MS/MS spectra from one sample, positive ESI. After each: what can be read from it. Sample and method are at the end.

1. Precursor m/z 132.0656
56.0499 = 200 = C3H6N+ (loss of C2H4O3)
58.0655 = 107 = C3H8N+ (loss of C2H2O3)
68.0496 = 26
70.0655 = 23
74.0601 = 105 = C3H8NO+ (loss of C2H2O2)
86.0602 = 259 = C4H8NO+ (loss of CH2O2)
88.0393 = 153 = C3H6NO2+ (loss of C2H4O)
90.0550 = 1000 = C3H8NO2+ (loss of C2H2O)
91.0585 = 21
102.0552 = 68 = C4H8NO2+ (loss of CH2O)
Annotation: Ion formula C5H10NO3+; adduct and structure open. Likely class: Carboxylic acids and derivatives. Possibly formed in the source. Eluted at 1.3 min.

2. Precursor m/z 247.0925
56.0498 = 310 = C3H6N+ (loss of C6H9NO6)
60.0447 = 173 = C2H6NO+ (loss of C7H9NO5)
74.0601 = 304 = C3H8NO+ (loss of C6H7NO5)
86.0601 = 399 = C4H8NO+ (loss of C5H7NO5)
88.0394 = 177 = C3H6NO2+ (loss of C6H9NO4)
102.0550 = 251 = C4H8NO2+ (loss of C5H7NO4)
114.0550 = 221 = C5H8NO2+ (loss of C4H7NO4)
132.0657 = 450 = C5H10NO3+ (loss of C4H5NO3)
160.0605 = 1000 = C6H10NO4+ (loss of C3H5NO2)
247.0926 = 271 = precursor
Annotation: Ion formula C9H15N2O6+; adduct and structure open. Likely class: Carboxylic acids and derivatives. Eluted at 1.3 min.
Possible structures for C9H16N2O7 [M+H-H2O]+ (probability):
- O=C(O)CN(CO)CCN(CC(=O)O)CC(=O)O: 29%
- not listed: 71%

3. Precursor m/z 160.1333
53.0390 = 165 = C4H5+ (loss of C4H13NO2)
55.0546 = 862 = C4H7+ (loss of C4H11NO2)
56.0498 = 321 = C3H6N+ (loss of C5H12O2)
60.0811 = 669 = C3H10N+ (loss of C5H8O2)
95.0493 = 289
97.0078 = 182
101.0599 = 321 = C5H9O2+ (loss of C3H9N)
132.0657 = 229
138.0345 = 197
160.1333 = 1000 = precursor
Annotation: Ion formula C8H18NO2+; adduct and structure open. Eluted at 1.4 min.

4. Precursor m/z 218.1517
50.0156 = 658 = C4H2+•
51.0234 = 845 = C4H3+ (loss of C8H18NNaO)
53.0390 = 587 = C4H5+ (loss of C8H16NNaO)
56.0499 = 485 = C3H6N+ (loss of C9H15NaO)
56.9651 = 321
84.0445 = 270 = C4H6NO+ (loss of C8H15Na)
95.0493 = 1000 = C6H7O+ (loss of C6H14NNa)
96.0526 = 300
143.9997 = 252
218.1515 = 719 = precursor
Annotation: Ion formula C12H21NNaO+; adduct and structure open. Another ion of the same compound would help confirm this. Eluted at 1.4 min.

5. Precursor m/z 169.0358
55.0295 = 354 = C2H3N2+ (loss of C3H2N2O3)
56.9652 = 140
69.0086 = 94 = C2HN2O+ (loss of C3H4N2O2)
70.0401 = 232
95.0493 = 81
96.0192 = 149 = C3H2N3O+ (loss of C2H3NO2)
98.0348 = 79 = C3H4N3O+ (loss of C2HNO2)
126.0301 = 129 = C4H4N3O2+ (loss of HNCO)
141.0406 = 156 = C4H5N4O2+ (loss of CO)
169.0357 = 1000 = precursor
Annotation: Level 3: C5H4N4O3 | [M+H]+ | Uric acid or isomer | O=c1[nH]c(=O)c2[nH]c(=O)[nH]c2[nH]1. Compound class: Imidazopyrimidines. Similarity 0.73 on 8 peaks. Eluted at 1.4 min.

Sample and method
Organism: Homo sapiens
Mass spectrometer: Q Exactive
Sample: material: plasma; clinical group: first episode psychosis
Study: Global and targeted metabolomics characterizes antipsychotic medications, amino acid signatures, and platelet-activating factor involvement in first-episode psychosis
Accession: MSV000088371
